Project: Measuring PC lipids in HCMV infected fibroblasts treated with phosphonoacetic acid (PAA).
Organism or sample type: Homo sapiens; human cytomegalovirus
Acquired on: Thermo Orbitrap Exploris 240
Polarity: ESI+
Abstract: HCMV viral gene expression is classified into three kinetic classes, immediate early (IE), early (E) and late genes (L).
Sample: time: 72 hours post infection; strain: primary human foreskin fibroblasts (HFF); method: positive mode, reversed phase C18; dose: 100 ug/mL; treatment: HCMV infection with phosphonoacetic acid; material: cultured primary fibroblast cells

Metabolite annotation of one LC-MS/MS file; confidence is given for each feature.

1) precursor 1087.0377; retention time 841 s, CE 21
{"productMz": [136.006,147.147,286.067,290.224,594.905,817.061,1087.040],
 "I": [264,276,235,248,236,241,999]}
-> No annotation.

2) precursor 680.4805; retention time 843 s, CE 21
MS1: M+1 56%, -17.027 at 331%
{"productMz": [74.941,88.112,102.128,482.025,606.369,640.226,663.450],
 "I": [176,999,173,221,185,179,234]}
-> The ion is C42H67NO4P+. Another ion of the same compound would help confirm this.

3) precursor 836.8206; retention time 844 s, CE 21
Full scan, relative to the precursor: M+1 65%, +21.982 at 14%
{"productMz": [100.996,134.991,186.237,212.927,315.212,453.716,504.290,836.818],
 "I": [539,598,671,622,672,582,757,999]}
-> No confident match or formula.

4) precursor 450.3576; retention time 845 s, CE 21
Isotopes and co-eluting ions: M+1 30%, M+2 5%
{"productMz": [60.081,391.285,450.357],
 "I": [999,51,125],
 "label": ["C3H10N+","C24H39O4+ (C3H9N lost)","C27H48NO4+ (precursor)"]}
-> The ion is C27H48NO4+.

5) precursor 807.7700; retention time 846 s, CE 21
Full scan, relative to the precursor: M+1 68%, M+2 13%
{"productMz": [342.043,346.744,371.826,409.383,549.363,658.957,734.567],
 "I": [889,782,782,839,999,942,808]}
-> Not annotated.

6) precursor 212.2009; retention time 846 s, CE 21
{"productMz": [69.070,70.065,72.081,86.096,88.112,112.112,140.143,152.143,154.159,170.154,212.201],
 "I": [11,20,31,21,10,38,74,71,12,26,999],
 "label": ["C5H9+","C4H8N+","C4H10N+","C5H12N+","C5H14N+","C7H14N+","C9H18N+ (C4H8O lost)","C10H18N+ (C3H8O lost)","C10H20N+ (C3H6O lost)","C10H20NO+ (C3H6 lost)","C13H26NO+ (precursor)"]}
-> The ion is C13H26NO+.

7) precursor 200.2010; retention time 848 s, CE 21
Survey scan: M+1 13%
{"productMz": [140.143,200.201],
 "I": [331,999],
 "label": ["C9H18N+ (C3H8O lost)","C12H26NO+ (precursor)"]}
-> The ion is C12H26NO+.

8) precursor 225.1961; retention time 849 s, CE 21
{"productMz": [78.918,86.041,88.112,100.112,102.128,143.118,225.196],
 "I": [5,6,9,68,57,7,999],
 "label": ["","","C5H14N+","C6H14N+ from *NC1CCCCC1","C6H16N+","C7H15N2O+ from *NC(=O)NC1CCCCC1","C13H25N2O+ (precursor)"]}
-> [M+H]+ of C13H24N2O: Dicyclohexylurea, O=C(NC1CCCCC1)NC1CCCCC1. Class: Organic carbonic acids and derivatives.
Chance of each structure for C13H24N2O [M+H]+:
  0.92 Dicyclohexylurea, O=C(NC1CCCCC1)NC1CCCCC1
  0.08 something else

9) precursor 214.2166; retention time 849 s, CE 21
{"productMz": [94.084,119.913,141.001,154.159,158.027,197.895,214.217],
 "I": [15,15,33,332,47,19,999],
 "label": ["","","","C10H20N+ (C3H8O lost)","","","C13H28NO+ (precursor)"]}
-> Likely formula C13H27NO ([M+H]+, ion C13H28NO+).

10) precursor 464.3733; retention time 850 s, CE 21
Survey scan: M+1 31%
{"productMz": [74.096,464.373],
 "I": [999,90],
 "label": ["C4H12N+","C28H50NO4+ (precursor)"]}
-> Best ion formula, uncertain: C28H50NO4+.

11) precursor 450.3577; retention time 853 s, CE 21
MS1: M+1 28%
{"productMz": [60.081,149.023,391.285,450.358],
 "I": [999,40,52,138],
 "label": ["C3H10N+","C8H5O3+","C24H39O4+ (C3H9N lost)","C27H48NO4+ (precursor)"]}
-> The ion is C27H48NO4+.

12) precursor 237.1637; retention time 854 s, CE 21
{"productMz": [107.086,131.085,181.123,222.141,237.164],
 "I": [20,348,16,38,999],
 "label": ["C8H11+","C10H11+","","C17H18+•","C18H21+ (precursor)"]}
-> The ion is C18H21+.
Chance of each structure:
  0.08 1,1-bis(3,5-dimethylphenyl)ethanol, Cc1cc(C)cc(C(C)(O)c2cc(C)cc(C)c2)c1 as [M+H-H2O]+
  0.05 4-[1-(3,4-dimethylphenyl)ethenyl]-1,2-dimethylbenzene, C=C(c1ccc(C)c(C)c1)c1ccc(C)c(C)c1 as [M+H]+
  0.04 1-[1-(3,5-dimethylphenyl)ethenyl]-3,5-dimethylbenzene, C=C(c1cc(C)cc(C)c1)c1cc(C)cc(C)c1 as [M+H]+
  0.03 1,1-bis(2,5-dimethylphenyl)ethanol, Cc1ccc(C)c(C(C)(O)c2cc(C)ccc2C)c1 as [M+H-H2O]+
  0.80 something else

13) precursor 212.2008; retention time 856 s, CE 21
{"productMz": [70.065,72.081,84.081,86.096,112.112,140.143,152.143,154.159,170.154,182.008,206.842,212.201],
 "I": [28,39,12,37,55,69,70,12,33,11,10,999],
 "label": ["C4H8N+","C4H10N+","C5H10N+","C5H12N+","C7H14N+","C9H18N+ (C4H8O lost)","C10H18N+ (C3H8O lost)","C10H20N+ (C3H6O lost)","C10H20NO+ (C3H6 lost)","","","C13H26NO+ (precursor)"]}
-> The ion is C13H26NO+.

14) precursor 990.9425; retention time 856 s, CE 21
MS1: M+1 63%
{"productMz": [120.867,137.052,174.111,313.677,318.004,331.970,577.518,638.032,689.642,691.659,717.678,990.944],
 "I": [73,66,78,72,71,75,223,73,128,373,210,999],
 "label": ["","","","","","","C37H69O4+","","C45H85O4+","C45H87O4+","","C63H124NO6+ (precursor)"]}
-> Level 3: TG 60:1 | C63H120O6 | [M+NH4]+. Sum composition; the individual chains are not resolved.

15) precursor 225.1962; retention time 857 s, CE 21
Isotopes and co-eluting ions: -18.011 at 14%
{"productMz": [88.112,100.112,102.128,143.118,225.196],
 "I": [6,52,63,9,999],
 "label": ["C5H14N+","C6H14N+ from *NC1CCCCC1","C6H16N+","C7H15N2O+ from *NC(=O)NC1CCCCC1","C13H25N2O+ (precursor)"]}
-> [M+H]+ of C13H24N2O: Dicyclohexylurea, O=C(NC1CCCCC1)NC1CCCCC1. Class: Organic carbonic acids and derivatives.
Chance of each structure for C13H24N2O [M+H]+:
  0.92 Dicyclohexylurea, O=C(NC1CCCCC1)NC1CCCCC1
  0.08 something else

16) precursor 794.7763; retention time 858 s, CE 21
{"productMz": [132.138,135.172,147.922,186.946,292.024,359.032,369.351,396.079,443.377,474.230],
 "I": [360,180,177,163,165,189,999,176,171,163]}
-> Not annotated.

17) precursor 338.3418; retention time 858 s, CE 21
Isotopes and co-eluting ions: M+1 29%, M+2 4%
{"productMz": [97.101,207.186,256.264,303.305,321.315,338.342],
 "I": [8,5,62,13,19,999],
 "label": ["C7H13+","","C16H34NO+ (C6H10 lost)","C22H39+ (H2O + NH3 lost)","C22H41O+ (NH3 lost)","C22H44NO+ (precursor)"]}
-> The ion is C22H44NO+.

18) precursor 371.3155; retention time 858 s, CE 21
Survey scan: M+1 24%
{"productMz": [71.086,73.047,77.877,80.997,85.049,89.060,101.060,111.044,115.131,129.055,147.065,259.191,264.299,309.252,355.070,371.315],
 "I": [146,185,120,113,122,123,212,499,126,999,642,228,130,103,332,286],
 "label": ["C5H11+","","","","","","C5H9O2+","C6H7O2+","","C6H9O3+","C6H11O4+","C14H27O4+","","","","C22H43O4+ (precursor)"]}
-> Level 3: C22H42O4 | [M+H]+ | Di(2-ethylhexyl) adipate or isomer | CCCCC(CC)COC(=O)CCCCC(=O)OCC(CC)CCCC

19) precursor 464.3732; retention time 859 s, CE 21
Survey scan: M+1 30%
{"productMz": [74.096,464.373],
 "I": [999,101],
 "label": ["C4H12N+","C28H50NO4+ (precursor)"]}
-> Best ion formula, uncertain: C28H50NO4+.

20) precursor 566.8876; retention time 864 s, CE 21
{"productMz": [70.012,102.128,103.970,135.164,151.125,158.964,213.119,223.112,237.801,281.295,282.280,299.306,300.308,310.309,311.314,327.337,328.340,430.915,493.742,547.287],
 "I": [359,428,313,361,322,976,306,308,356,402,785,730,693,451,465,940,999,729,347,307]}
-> No confident match or formula.

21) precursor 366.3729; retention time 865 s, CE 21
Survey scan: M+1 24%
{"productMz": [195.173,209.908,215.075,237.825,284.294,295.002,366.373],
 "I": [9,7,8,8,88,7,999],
 "label": ["","","","","C18H38NO+ (C6H10 lost)","","C24H48NO+ (precursor)"]}
-> The ion is C24H48NO+.

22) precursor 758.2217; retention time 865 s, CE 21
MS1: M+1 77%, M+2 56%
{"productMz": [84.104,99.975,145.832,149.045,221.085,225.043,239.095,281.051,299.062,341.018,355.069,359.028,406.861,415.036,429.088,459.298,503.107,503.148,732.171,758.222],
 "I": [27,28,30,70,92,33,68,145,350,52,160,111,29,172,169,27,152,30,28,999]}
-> No confident match or formula.

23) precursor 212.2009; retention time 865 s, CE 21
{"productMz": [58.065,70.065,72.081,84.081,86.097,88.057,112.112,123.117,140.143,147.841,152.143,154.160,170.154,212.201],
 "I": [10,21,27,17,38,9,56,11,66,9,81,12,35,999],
 "label": ["C3H8N+","C4H8N+","C4H10N+","C5H10N+","C5H12N+","","C7H14N+","C9H15+ (C4H11NO lost)","C9H18N+ (C4H8O lost)","","C10H18N+ (C3H8O lost)","C10H20N+ (C3H6O lost)","C10H20NO+ (C3H6 lost)","C13H26NO+ (precursor)"]}
-> The ion is C13H26NO+.

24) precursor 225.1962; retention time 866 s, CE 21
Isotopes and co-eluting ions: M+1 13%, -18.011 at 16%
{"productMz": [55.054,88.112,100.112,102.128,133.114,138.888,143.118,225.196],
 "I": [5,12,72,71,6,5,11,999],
 "label": ["C4H7+","C5H14N+","C6H14N+ from *NC1CCCCC1","C6H16N+","","","C7H15N2O+ from *NC(=O)NC1CCCCC1","C13H25N2O+ (precursor)"]}
-> [M+H]+ of C13H24N2O: Dicyclohexylurea, O=C(NC1CCCCC1)NC1CCCCC1. Class: Organic carbonic acids and derivatives.
Chance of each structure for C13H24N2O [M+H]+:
  0.92 Dicyclohexylurea, O=C(NC1CCCCC1)NC1CCCCC1
  0.08 something else

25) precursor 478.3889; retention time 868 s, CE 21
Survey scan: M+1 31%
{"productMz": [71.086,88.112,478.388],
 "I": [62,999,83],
 "label": ["C5H11+","C5H14N+","C29H52NO4+ (precursor)"]}
-> The ion is C29H52NO4+.
